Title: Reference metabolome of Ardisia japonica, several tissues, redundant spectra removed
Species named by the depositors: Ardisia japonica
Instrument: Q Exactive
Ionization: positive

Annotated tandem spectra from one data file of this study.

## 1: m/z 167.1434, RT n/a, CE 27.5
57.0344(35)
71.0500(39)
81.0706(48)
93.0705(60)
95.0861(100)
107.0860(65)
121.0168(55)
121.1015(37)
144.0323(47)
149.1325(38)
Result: Ion C11H19O+, likely [M+H]+ of C11H18O; structure open.
Peak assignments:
- m/z 57.0344 C3H5O+
- m/z 71.0500 C4H7O+ (loss of C7H12)
- m/z 81.0706 C6H9+ (loss of C5H10O)
- m/z 93.0705 C7H9+ (loss of C4H10O)
- m/z 95.0861 C7H11+ (loss of C4H8O)
- m/z 107.0860 C8H11+ (loss of C3H8O)
- m/z 121.1015 C9H13+ (loss of C2H6O)
- m/z 149.1325 C11H17+ (loss of H2O)
Possible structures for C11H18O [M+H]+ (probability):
- 2-(4-methylcyclohex-3-en-1-yl)but-3-en-2-ol, C=CC(C)(O)C1CC=C(C)CC1 (25%)
- Nopol, CC1(C)C2CC=C(CCO)C1C2 (5%)
- other (70%)

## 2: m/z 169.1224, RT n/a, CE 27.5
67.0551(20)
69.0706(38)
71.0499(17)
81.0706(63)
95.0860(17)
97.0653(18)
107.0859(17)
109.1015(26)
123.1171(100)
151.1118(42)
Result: Ion C10H17O2+, likely [M+H]+ of C10H16O2; structure open.
Peak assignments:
- m/z 67.0551 C5H7+
- m/z 69.0706 C5H9+
- m/z 71.0499 C4H7O+ (loss of C6H10O)
- m/z 81.0706 C6H9+ (loss of C4H8O2)
- m/z 95.0860 C7H11+ (loss of C3H6O2)
- m/z 97.0653 C6H9O+ (loss of C4H8O)
- m/z 107.0859 C8H11+ (loss of C2H6O2)
- m/z 109.1015 C8H13+ (loss of C2H4O2)
- m/z 123.1171 C9H15+ (loss of CH2O2)
- m/z 151.1118 C10H15O+ (loss of H2O)
Possible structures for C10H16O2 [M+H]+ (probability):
- Chrysanthemic acid, CC(C)=CC1C(C(=O)O)C1(C)C (7%)
- Geranic acid, CC(C)=CCCC(C)=CC(=O)O (5%)
- other (88%)

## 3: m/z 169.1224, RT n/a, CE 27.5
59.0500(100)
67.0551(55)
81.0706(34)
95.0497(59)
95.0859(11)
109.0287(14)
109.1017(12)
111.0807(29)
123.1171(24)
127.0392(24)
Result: The ion is C10H17O2+.
Peak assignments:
- m/z 59.0500 C3H7O+
- m/z 67.0551 C5H7+
- m/z 81.0706 C6H9+ (loss of C4H8O2)
- m/z 95.0497 C6H7O+ (loss of C4H10O)
- m/z 95.0859 C7H11+ (loss of C3H6O2)
- m/z 109.1017 C8H13+ (loss of C2H4O2)
- m/z 111.0807 C7H11O+ (loss of C3H6O)
- m/z 123.1171 C9H15+ (loss of CH2O2)

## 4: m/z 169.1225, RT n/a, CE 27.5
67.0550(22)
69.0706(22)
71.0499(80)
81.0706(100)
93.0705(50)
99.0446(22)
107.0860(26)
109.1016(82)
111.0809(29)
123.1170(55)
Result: Ion C10H17O2+, likely [M+H]+ of C10H16O2; structure open.
Peak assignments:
- m/z 67.0550 C5H7+
- m/z 69.0706 C5H9+
- m/z 71.0499 C4H7O+ (loss of C6H10O)
- m/z 81.0706 C6H9+ (loss of C4H8O2)
- m/z 93.0705 C7H9+ (loss of C3H8O2)
- m/z 99.0446 C5H7O2+ (loss of C5H10)
- m/z 107.0860 C8H11+ (loss of C2H6O2)
- m/z 109.1016 C8H13+ (loss of C2H4O2)
- m/z 111.0809 C7H11O+ (loss of C3H6O)
- m/z 123.1170 C9H15+ (loss of CH2O2)

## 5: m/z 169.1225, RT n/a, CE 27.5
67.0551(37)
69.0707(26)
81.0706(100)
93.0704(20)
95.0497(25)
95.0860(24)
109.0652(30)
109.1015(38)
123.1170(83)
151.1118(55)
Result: The ion is C10H17O2+.
Peak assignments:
- m/z 67.0551 C5H7+
- m/z 69.0707 C5H9+
- m/z 81.0706 C6H9+ (loss of C4H8O2)
- m/z 93.0704 C7H9+ (loss of C3H8O2)
- m/z 95.0497 C6H7O+ (loss of C4H10O)
- m/z 95.0860 C7H11+ (loss of C3H6O2)
- m/z 109.0652 C7H9O+ (loss of C3H8O)
- m/z 109.1015 C8H13+ (loss of C2H4O2)
- m/z 123.1170 C9H15+ (loss of CH2O2)
- m/z 151.1118 C10H15O+ (loss of H2O)

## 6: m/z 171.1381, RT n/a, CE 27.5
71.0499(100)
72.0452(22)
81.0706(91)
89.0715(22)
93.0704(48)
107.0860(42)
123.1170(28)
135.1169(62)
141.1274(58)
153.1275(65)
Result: Ion C10H19O2+, likely [M+H]+ of C10H18O2; structure open.
Peak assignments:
- m/z 71.0499 C4H7O+
- m/z 81.0706 C6H9+ (loss of C4H10O2)
- m/z 93.0704 C7H9+ (loss of C3H10O2)
- m/z 107.0860 C8H11+ (loss of C2H8O2)
- m/z 123.1170 C9H15+ (loss of CH4O2)
- m/z 135.1169 C10H15+ (loss of 2 H2O)
- m/z 141.1274 C9H17O+ (loss of CH2O)
- m/z 153.1275 C10H17O+ (loss of H2O)

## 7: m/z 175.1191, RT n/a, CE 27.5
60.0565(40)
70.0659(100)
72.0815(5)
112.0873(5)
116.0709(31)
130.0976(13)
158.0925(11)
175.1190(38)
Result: Arginine, C6H14N4O2, [M+H]+, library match (level 2). SMILES N=C(N)NCCCC(N)C(=O)O.
Peak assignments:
- m/z 70.0659 C4H8N+
- m/z 72.0815 C4H10N+
- m/z 112.0873 C5H10N3+ (loss of CH5NO2)
- m/z 116.0709 C5H10NO2+ (piece *CCCC(N)C(=O)O)
- m/z 130.0976 C5H12N3O+ (loss of CH3NO)
- m/z 158.0925 C6H12N3O2+ (loss of NH3)
- m/z 175.1190 C6H15N4O2+ precursor

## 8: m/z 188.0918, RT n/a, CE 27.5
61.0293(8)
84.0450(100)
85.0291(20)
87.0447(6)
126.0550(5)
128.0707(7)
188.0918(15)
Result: The ion is C8H14NO4+. Likely class: Organooxygen compounds.
Peak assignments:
- m/z 61.0293 C2H5O2+
- m/z 84.0450 C4H6NO+
- m/z 85.0291 C4H5O2+
- m/z 87.0447 C4H7O2+
- m/z 126.0550 C6H8NO2+ (loss of C2H6O2)
- m/z 128.0707 C6H10NO2+ (loss of C2H4O2)
- m/z 188.0918 C8H14NO4+ precursor

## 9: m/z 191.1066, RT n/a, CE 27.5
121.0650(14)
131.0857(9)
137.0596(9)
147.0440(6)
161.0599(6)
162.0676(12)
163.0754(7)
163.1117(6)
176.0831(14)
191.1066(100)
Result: The ion is C12H15O2+.
Peak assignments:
- m/z 121.0650 C8H9O+ (loss of C4H6O)
- m/z 131.0857 C10H11+ (loss of C2H4O2)
- m/z 137.0596 C8H9O2+ (loss of C4H6)
- m/z 147.0440 C9H7O2+ (loss of C3H8)
- m/z 161.0599 C10H9O2+ (loss of C2H6)
- m/z 162.0676 C10H10O2+•
- m/z 163.0754 C10H11O2+ (loss of C2H4)
- m/z 163.1117 C11H15O+ (loss of CO)
- m/z 176.0831 C11H12O2+•
- m/z 191.1066 C12H15O2+ precursor

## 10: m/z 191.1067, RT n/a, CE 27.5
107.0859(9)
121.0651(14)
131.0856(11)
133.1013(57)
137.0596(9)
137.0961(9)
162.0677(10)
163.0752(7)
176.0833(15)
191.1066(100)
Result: The ion is C12H15O2+.
Peak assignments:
- m/z 107.0859 C8H11+ (loss of C4H4O2)
- m/z 121.0651 C8H9O+ (loss of C4H6O)
- m/z 131.0856 C10H11+ (loss of C2H4O2)
- m/z 133.1013 C10H13+ (loss of C2H2O2)
- m/z 137.0596 C8H9O2+ (loss of C4H6)
- m/z 137.0961 C9H13O+ (loss of C3H2O)
- m/z 162.0677 C10H10O2+•
- m/z 163.0752 C10H11O2+ (loss of C2H4)
- m/z 176.0833 C11H12O2+•
- m/z 191.1066 C12H15O2+ precursor

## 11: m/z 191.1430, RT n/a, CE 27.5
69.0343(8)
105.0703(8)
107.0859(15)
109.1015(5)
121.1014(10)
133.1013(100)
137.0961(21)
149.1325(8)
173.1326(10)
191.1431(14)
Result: The ion is C13H19O+.
Peak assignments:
- m/z 69.0343 C4H5O+
- m/z 105.0703 C8H9+ (loss of C5H10O)
- m/z 107.0859 C8H11+ (loss of C5H8O)
- m/z 109.1015 C8H13+ (loss of C5H6O)
- m/z 121.1014 C9H13+ (loss of C4H6O)
- m/z 133.1013 C10H13+ (loss of C3H6O)
- m/z 137.0961 C9H13O+ (loss of C4H6)
- m/z 149.1325 C11H17+ (loss of C2H2O)
- m/z 173.1326 C13H17+ (loss of H2O)
- m/z 191.1431 C13H19O+ precursor
Possible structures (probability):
- CC1=CC(=O)CC(C)(C)C1C=CC(C)O as [M+H-H2O]+ (9%)
- 4-(2,6,6-Trimethylcyclohexa-1,3-dienyl)but-3-en-2-one, CC(=O)C=CC1=C(C)C=CCC1(C)C as [M+H]+ (5%)
- CC(=O)C=CC1C(C)=CCC(O)C1(C)C as [M+H-H2O]+ (4%)
- Megastigmatrienone, C=CC=CC1C(C)=CC(=O)CC1(C)C as [M+H]+ (3%)
- other (79%)

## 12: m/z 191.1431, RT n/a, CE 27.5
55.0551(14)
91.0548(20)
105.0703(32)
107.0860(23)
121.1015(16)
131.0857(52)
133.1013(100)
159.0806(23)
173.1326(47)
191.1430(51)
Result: The ion is C13H19O+.
Peak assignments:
- m/z 55.0551 C4H7+
- m/z 91.0548 C7H7+
- m/z 105.0703 C8H9+ (loss of C5H10O)
- m/z 107.0860 C8H11+ (loss of C5H8O)
- m/z 121.1015 C9H13+ (loss of C4H6O)
- m/z 131.0857 C10H11+ (loss of C3H8O)
- m/z 133.1013 C10H13+ (loss of C3H6O)
- m/z 173.1326 C13H17+ (loss of H2O)
- m/z 191.1430 C13H19O+ precursor

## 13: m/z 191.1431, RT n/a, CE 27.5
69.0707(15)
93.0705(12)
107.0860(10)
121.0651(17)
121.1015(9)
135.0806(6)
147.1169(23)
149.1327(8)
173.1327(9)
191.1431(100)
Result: The ion is C13H19O+.
Peak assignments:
- m/z 69.0707 C5H9+
- m/z 93.0705 C7H9+ (loss of C6H10O)
- m/z 107.0860 C8H11+ (loss of C5H8O)
- m/z 121.0651 C8H9O+ (loss of C5H10)
- m/z 121.1015 C9H13+ (loss of C4H6O)
- m/z 135.0806 C9H11O+ (loss of C4H8)
- m/z 147.1169 C11H15+ (loss of C2H4O)
- m/z 149.1327 C11H17+ (loss of C2H2O)
- m/z 173.1327 C13H17+ (loss of H2O)
- m/z 191.1431 C13H19O+ precursor
Possible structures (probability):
- 4-[(E)-but-2-enylidene]-3,5,5-trimethylcyclohex-2-en-1-one, CC=CC=C1C(C)=CC(=O)CC1(C)C as [M+H]+ (6%)
- 4-Oxo-.beta.-isodamascol, C=C(C)C(O)C1=C(C)C(=O)CCC1(C)C as [M+H-H2O]+ (4%)
- CC12C=CC(=O)CC1C(C)(C)C(O)CC2 as [M+H-H2O]+ (3%)
- other (87%)

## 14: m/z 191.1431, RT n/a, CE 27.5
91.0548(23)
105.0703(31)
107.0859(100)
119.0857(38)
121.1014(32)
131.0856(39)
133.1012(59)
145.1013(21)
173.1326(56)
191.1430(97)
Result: The ion is C13H19O+.
Peak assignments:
- m/z 91.0548 C7H7+
- m/z 105.0703 C8H9+ (loss of C5H10O)
- m/z 107.0859 C8H11+ (loss of C5H8O)
- m/z 119.0857 C9H11+ (loss of C4H8O)
- m/z 121.1014 C9H13+ (loss of C4H6O)
- m/z 131.0856 C10H11+ (loss of C3H8O)
- m/z 133.1012 C10H13+ (loss of C3H6O)
- m/z 145.1013 C11H13+ (loss of C2H6O)
- m/z 173.1326 C13H17+ (loss of H2O)
- m/z 191.1430 C13H19O+ precursor

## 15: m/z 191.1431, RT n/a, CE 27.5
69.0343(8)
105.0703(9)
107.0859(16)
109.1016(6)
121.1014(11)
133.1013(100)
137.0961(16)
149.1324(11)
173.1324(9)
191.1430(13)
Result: The ion is C13H19O+.
Peak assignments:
- m/z 69.0343 C4H5O+
- m/z 105.0703 C8H9+ (loss of C5H10O)
- m/z 107.0859 C8H11+ (loss of C5H8O)
- m/z 109.1016 C8H13+ (loss of C5H6O)
- m/z 121.1014 C9H13+ (loss of C4H6O)
- m/z 133.1013 C10H13+ (loss of C3H6O)
- m/z 137.0961 C9H13O+ (loss of C4H6)
- m/z 149.1324 C11H17+ (loss of C2H2O)
- m/z 173.1324 C13H17+ (loss of H2O)
- m/z 191.1430 C13H19O+ precursor
Possible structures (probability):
- CC1=CC(=O)CC(C)(C)C1C=CC(C)O as [M+H-H2O]+ (9%)
- 4-(2,6,6-Trimethylcyclohexa-1,3-dienyl)but-3-en-2-one, CC(=O)C=CC1=C(C)C=CCC1(C)C as [M+H]+ (5%)
- CC(=O)C=CC1C(C)=CCC(O)C1(C)C as [M+H-H2O]+ (4%)
- Megastigmatrienone, C=CC=CC1C(C)=CC(=O)CC1(C)C as [M+H]+ (3%)
- other (79%)

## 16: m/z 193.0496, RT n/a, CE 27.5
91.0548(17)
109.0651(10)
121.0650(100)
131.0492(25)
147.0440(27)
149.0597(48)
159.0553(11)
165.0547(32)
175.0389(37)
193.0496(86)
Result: The ion is C10H9O4+.
Peak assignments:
- m/z 91.0548 C7H7+
- m/z 109.0651 C7H9O+ (loss of C3O3)
- m/z 121.0650 C8H9O+ (loss of C2O3)
- m/z 131.0492 C9H7O+ (loss of CH2O3)
- m/z 147.0440 C9H7O2+ (loss of CH2O2)
- m/z 149.0597 C9H9O2+ (loss of CO2)
- m/z 165.0547 C9H9O3+ (loss of CO)
- m/z 175.0389 C10H7O3+ (loss of H2O)
- m/z 193.0496 C10H9O4+ precursor

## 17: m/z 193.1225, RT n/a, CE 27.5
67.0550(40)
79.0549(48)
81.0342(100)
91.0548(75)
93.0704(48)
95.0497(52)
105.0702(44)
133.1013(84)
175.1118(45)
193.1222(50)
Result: The ion is C12H17O2+.
Peak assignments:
- m/z 67.0550 C5H7+
- m/z 79.0549 C6H7+
- m/z 81.0342 C5H5O+
- m/z 91.0548 C7H7+
- m/z 93.0704 C7H9+
- m/z 95.0497 C6H7O+ (loss of C6H10O)
- m/z 105.0702 C8H9+ (loss of C4H8O2)
- m/z 133.1013 C10H13+ (loss of C2H4O2)
- m/z 175.1118 C12H15O+ (loss of H2O)
- m/z 193.1222 C12H17O2+ precursor

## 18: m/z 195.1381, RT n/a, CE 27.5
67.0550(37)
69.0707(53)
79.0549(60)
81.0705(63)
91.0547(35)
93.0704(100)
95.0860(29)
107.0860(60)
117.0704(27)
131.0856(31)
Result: The ion is C12H19O2+.
Peak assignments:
- m/z 67.0550 C5H7+
- m/z 69.0707 C5H9+
- m/z 79.0549 C6H7+
- m/z 81.0705 C6H9+
- m/z 91.0547 C7H7+
- m/z 93.0704 C7H9+
- m/z 95.0860 C7H11+
- m/z 107.0860 C8H11+ (loss of C4H8O2)
- m/z 117.0704 C9H9+ (loss of C3H10O2)
- m/z 131.0856 C10H11+ (loss of C2H8O2)

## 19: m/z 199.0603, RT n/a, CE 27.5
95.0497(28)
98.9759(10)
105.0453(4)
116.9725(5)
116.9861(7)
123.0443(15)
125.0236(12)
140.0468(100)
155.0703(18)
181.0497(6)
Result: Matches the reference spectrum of Syringic acid. Formula C9H10O5, ion [M+H]+, structure COc1cc(C(=O)O)cc(OC)c1O. Class: Benzenoids / Benzene and substituted derivatives.
Peak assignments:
- m/z 95.0497 C6H7O+
- m/z 123.0443 C7H7O2+ (loss of C2H4O3)
- m/z 125.0236 C6H5O3+ (loss of C3H6O2)
- m/z 140.0468 C7H8O3+•
- m/z 155.0703 C8H11O3+ (loss of CO2)
- m/z 181.0497 C9H9O4+ (loss of H2O)

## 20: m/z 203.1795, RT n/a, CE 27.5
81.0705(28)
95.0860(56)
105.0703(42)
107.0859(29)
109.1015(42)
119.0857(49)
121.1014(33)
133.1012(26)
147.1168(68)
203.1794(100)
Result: The ion is C15H23+.
Peak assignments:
- m/z 81.0705 C6H9+
- m/z 95.0860 C7H11+
- m/z 105.0703 C8H9+ (loss of C7H14)
- m/z 107.0859 C8H11+ (loss of C7H12)
- m/z 109.1015 C8H13+ (loss of C7H10)
- m/z 119.0857 C9H11+ (loss of C6H12)
- m/z 121.1014 C9H13+ (loss of C6H10)
- m/z 133.1012 C10H13+ (loss of C5H10)
- m/z 147.1168 C11H15+ (loss of C4H8)
- m/z 203.1794 C15H23+ precursor

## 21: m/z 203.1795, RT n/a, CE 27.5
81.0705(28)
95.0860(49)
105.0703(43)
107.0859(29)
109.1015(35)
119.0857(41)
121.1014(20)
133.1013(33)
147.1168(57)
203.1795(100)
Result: The ion is C15H23+.
Peak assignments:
- m/z 81.0705 C6H9+
- m/z 95.0860 C7H11+
- m/z 105.0703 C8H9+ (loss of C7H14)
- m/z 107.0859 C8H11+ (loss of C7H12)
- m/z 109.1015 C8H13+ (loss of C7H10)
- m/z 119.0857 C9H11+ (loss of C6H12)
- m/z 121.1014 C9H13+ (loss of C6H10)
- m/z 133.1013 C10H13+ (loss of C5H10)
- m/z 147.1168 C11H15+ (loss of C4H8)
- m/z 203.1795 C15H23+ precursor

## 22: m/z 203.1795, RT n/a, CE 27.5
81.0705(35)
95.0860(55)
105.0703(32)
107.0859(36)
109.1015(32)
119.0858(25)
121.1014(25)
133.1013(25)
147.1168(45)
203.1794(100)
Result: The ion is C15H23+.
Peak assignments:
- m/z 81.0705 C6H9+
- m/z 95.0860 C7H11+
- m/z 105.0703 C8H9+ (loss of C7H14)
- m/z 107.0859 C8H11+ (loss of C7H12)
- m/z 109.1015 C8H13+ (loss of C7H10)
- m/z 119.0858 C9H11+ (loss of C6H12)
- m/z 121.1014 C9H13+ (loss of C6H10)
- m/z 133.1013 C10H13+ (loss of C5H10)
- m/z 147.1168 C11H15+ (loss of C4H8)
- m/z 203.1794 C15H23+ precursor

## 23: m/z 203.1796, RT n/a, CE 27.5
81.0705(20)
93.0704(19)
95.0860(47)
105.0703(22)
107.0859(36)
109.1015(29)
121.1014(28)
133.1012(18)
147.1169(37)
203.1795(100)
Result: The ion is C15H23+.
Peak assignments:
- m/z 81.0705 C6H9+
- m/z 93.0704 C7H9+
- m/z 95.0860 C7H11+
- m/z 105.0703 C8H9+ (loss of C7H14)
- m/z 107.0859 C8H11+ (loss of C7H12)
- m/z 109.1015 C8H13+ (loss of C7H10)
- m/z 121.1014 C9H13+ (loss of C6H10)
- m/z 133.1012 C10H13+ (loss of C5H10)
- m/z 147.1169 C11H15+ (loss of C4H8)
- m/z 203.1795 C15H23+ precursor

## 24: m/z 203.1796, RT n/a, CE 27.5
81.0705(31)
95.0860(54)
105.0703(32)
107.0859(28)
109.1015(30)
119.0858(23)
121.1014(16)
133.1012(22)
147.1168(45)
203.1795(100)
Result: The ion is C15H23+.
Peak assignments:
- m/z 81.0705 C6H9+
- m/z 95.0860 C7H11+
- m/z 105.0703 C8H9+ (loss of C7H14)
- m/z 107.0859 C8H11+ (loss of C7H12)
- m/z 109.1015 C8H13+ (loss of C7H10)
- m/z 119.0858 C9H11+ (loss of C6H12)
- m/z 121.1014 C9H13+ (loss of C6H10)
- m/z 133.1012 C10H13+ (loss of C5H10)
- m/z 147.1168 C11H15+ (loss of C4H8)
- m/z 203.1795 C15H23+ precursor

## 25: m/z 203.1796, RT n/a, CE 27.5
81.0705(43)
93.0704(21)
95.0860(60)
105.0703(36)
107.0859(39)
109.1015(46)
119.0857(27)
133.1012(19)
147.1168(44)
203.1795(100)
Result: The ion is C15H23+.
Peak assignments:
- m/z 81.0705 C6H9+
- m/z 93.0704 C7H9+
- m/z 95.0860 C7H11+
- m/z 105.0703 C8H9+ (loss of C7H14)
- m/z 107.0859 C8H11+ (loss of C7H12)
- m/z 109.1015 C8H13+ (loss of C7H10)
- m/z 119.0857 C9H11+ (loss of C6H12)
- m/z 133.1012 C10H13+ (loss of C5H10)
- m/z 147.1168 C11H15+ (loss of C4H8)
- m/z 203.1795 C15H23+ precursor

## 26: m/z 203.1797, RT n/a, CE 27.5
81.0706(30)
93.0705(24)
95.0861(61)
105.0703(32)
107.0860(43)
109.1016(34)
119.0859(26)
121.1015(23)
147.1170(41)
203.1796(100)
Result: The ion is C15H23+.
Peak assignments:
- m/z 81.0706 C6H9+
- m/z 93.0705 C7H9+
- m/z 95.0861 C7H11+
- m/z 105.0703 C8H9+ (loss of C7H14)
- m/z 107.0860 C8H11+ (loss of C7H12)
- m/z 109.1016 C8H13+ (loss of C7H10)
- m/z 119.0859 C9H11+ (loss of C6H12)
- m/z 121.1015 C9H13+ (loss of C6H10)
- m/z 147.1170 C11H15+ (loss of C4H8)
- m/z 203.1796 C15H23+ precursor

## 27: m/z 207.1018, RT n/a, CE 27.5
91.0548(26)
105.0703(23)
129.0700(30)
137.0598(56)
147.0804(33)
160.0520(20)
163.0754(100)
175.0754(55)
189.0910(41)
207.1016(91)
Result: The ion is C12H15O3+.
Peak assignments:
- m/z 91.0548 C7H7+
- m/z 105.0703 C8H9+
- m/z 129.0700 C10H9+ (loss of C2H6O3)
- m/z 137.0598 C8H9O2+ (loss of C4H6O)
- m/z 147.0804 C10H11O+ (loss of C2H4O2)
- m/z 160.0520 C10H8O2+•
- m/z 163.0754 C10H11O2+ (loss of C2H4O)
- m/z 175.0754 C11H11O2+ (loss of CH4O)
- m/z 189.0910 C12H13O2+ (loss of H2O)
- m/z 207.1016 C12H15O3+ precursor

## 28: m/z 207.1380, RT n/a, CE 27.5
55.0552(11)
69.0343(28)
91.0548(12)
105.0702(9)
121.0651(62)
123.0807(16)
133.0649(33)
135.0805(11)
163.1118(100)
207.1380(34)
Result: The ion is C13H19O2+.
Peak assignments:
- m/z 55.0552 C4H7+
- m/z 69.0343 C4H5O+
- m/z 91.0548 C7H7+
- m/z 105.0702 C8H9+
- m/z 121.0651 C8H9O+ (loss of C5H10O)
- m/z 123.0807 C8H11O+ (loss of C5H8O)
- m/z 133.0649 C9H9O+ (loss of C4H10O)
- m/z 135.0805 C9H11O+ (loss of C4H8O)
- m/z 163.1118 C11H15O+ (loss of C2H4O)
- m/z 207.1380 C13H19O2+ precursor

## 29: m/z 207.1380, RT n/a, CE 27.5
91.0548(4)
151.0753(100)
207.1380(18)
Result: The ion is C13H19O2+.
Peak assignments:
- m/z 91.0548 C7H7+
- m/z 151.0753 C9H11O2+ (loss of C4H8)
- m/z 207.1380 C13H19O2+ precursor

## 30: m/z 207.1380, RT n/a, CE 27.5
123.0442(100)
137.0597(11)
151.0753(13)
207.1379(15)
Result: The ion is C13H19O2+.
Peak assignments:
- m/z 123.0442 C7H7O2+ (loss of C6H12)
- m/z 137.0597 C8H9O2+ (loss of C5H10)
- m/z 151.0753 C9H11O2+ (loss of C4H8)
- m/z 207.1379 C13H19O2+ precursor
Possible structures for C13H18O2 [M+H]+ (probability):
- 5-[(Z)-hept-1-enyl]benzene-1,3-diol, CCCCCC=Cc1cc(O)cc(O)c1 (42%)
- 2-heptylcyclohexa-2,5-diene-1,4-dione, CCCCCCCC1=CC(=O)C=CC1=O (20%)
- 4-[(E)-hept-1-enyl]benzene-1,2-diol, CCCCCC=Cc1ccc(O)c(O)c1 (4%)
- other (34%)

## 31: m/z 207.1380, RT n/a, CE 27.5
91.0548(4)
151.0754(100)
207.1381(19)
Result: The ion is C13H19O2+.
Peak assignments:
- m/z 91.0548 C7H7+
- m/z 151.0754 C9H11O2+ (loss of C4H8)
- m/z 207.1381 C13H19O2+ precursor

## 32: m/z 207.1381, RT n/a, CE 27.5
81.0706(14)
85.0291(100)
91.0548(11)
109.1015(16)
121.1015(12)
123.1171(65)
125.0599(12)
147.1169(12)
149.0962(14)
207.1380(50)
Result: The ion is C13H19O2+.
Peak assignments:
- m/z 81.0706 C6H9+
- m/z 85.0291 C4H5O2+
- m/z 91.0548 C7H7+
- m/z 109.1015 C8H13+ (loss of C5H6O2)
- m/z 121.1015 C9H13+ (loss of C4H6O2)
- m/z 123.1171 C9H15+ (loss of C4H4O2)
- m/z 125.0599 C7H9O2+ (loss of C6H10)
- m/z 147.1169 C11H15+ (loss of C2H4O2)
- m/z 149.0962 C10H13O+ (loss of C3H6O)
- m/z 207.1380 C13H19O2+ precursor

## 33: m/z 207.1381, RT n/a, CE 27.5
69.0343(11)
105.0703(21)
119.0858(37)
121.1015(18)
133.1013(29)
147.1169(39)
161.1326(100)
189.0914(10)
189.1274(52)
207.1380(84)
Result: The ion is C13H19O2+.
Peak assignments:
- m/z 69.0343 C4H5O+
- m/z 105.0703 C8H9+
- m/z 119.0858 C9H11+ (loss of C4H8O2)
- m/z 121.1015 C9H13+ (loss of C4H6O2)
- m/z 133.1013 C10H13+ (loss of C3H6O2)
- m/z 147.1169 C11H15+ (loss of C2H4O2)
- m/z 161.1326 C12H17+ (loss of CH2O2)
- m/z 189.1274 C13H17O+ (loss of H2O)
- m/z 207.1380 C13H19O2+ precursor

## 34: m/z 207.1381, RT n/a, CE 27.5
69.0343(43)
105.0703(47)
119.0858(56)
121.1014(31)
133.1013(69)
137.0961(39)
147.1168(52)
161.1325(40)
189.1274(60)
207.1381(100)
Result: The ion is C13H19O2+.
Peak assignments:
- m/z 69.0343 C4H5O+
- m/z 105.0703 C8H9+
- m/z 119.0858 C9H11+ (loss of C4H8O2)
- m/z 121.1014 C9H13+ (loss of C4H6O2)
- m/z 133.1013 C10H13+ (loss of C3H6O2)
- m/z 137.0961 C9H13O+ (loss of C4H6O)
- m/z 147.1168 C11H15+ (loss of C2H4O2)
- m/z 161.1325 C12H17+ (loss of CH2O2)
- m/z 189.1274 C13H17O+ (loss of H2O)
- m/z 207.1381 C13H19O2+ precursor

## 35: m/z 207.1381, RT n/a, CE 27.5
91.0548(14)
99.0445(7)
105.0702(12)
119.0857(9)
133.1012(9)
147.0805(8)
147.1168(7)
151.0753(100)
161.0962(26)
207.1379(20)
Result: The ion is C13H19O2+.
Peak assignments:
- m/z 91.0548 C7H7+
- m/z 99.0445 C5H7O2+
- m/z 105.0702 C8H9+
- m/z 119.0857 C9H11+ (loss of C4H8O2)
- m/z 133.1012 C10H13+ (loss of C3H6O2)
- m/z 147.0805 C10H11O+ (loss of C3H8O)
- m/z 147.1168 C11H15+ (loss of C2H4O2)
- m/z 151.0753 C9H11O2+ (loss of C4H8)
- m/z 161.0962 C11H13O+ (loss of C2H6O)
- m/z 207.1379 C13H19O2+ precursor

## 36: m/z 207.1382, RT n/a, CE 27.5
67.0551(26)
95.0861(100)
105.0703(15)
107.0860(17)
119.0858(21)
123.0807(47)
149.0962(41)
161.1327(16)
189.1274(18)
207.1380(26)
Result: The ion is C13H19O2+.
Peak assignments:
- m/z 67.0551 C5H7+
- m/z 95.0861 C7H11+
- m/z 105.0703 C8H9+
- m/z 107.0860 C8H11+
- m/z 119.0858 C9H11+ (loss of C4H8O2)
- m/z 123.0807 C8H11O+ (loss of C5H8O)
- m/z 149.0962 C10H13O+ (loss of C3H6O)
- m/z 161.1327 C12H17+ (loss of CH2O2)
- m/z 189.1274 C13H17O+ (loss of H2O)
- m/z 207.1380 C13H19O2+ precursor
Possible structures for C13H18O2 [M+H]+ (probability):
- 4-Oxo-b-ionone, CC(=O)C=CC1=C(C)C(=O)CCC1(C)C (8%)
- 3,5,5-trimethyl-4-[(E)-3-oxobut-1-enyl]cyclohex-2-en-1-one, CC(=O)C=CC1C(C)=CC(=O)CC1(C)C (5%)
- other (87%)

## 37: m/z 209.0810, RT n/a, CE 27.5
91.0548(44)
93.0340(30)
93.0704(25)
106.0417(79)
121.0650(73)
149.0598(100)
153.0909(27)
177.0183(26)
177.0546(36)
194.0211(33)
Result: The ion is C11H13O4+.
Peak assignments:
- m/z 91.0548 C7H7+
- m/z 93.0340 C6H5O+
- m/z 93.0704 C7H9+
- m/z 106.0417 C7H6O+•
- m/z 121.0650 C8H9O+ (loss of C3H4O3)
- m/z 149.0598 C9H9O2+ (loss of C2H4O2)
- m/z 153.0909 C9H13O2+ (loss of C2O2)
- m/z 177.0546 C10H9O3+ (loss of CH4O)

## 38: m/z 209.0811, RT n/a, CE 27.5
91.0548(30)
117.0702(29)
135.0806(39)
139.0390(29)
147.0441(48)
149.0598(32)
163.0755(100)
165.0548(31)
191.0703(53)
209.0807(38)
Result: The ion is C11H13O4+.
Peak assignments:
- m/z 91.0548 C7H7+
- m/z 117.0702 C9H9+ (loss of C2H4O4)
- m/z 135.0806 C9H11O+ (loss of C2H2O3)
- m/z 139.0390 C7H7O3+ (loss of C4H6O)
- m/z 147.0441 C9H7O2+ (loss of C2H6O2)
- m/z 149.0598 C9H9O2+ (loss of C2H4O2)
- m/z 163.0755 C10H11O2+ (loss of CH2O2)
- m/z 165.0548 C9H9O3+ (loss of C2H4O)
- m/z 191.0703 C11H11O3+ (loss of H2O)
- m/z 209.0807 C11H13O4+ precursor
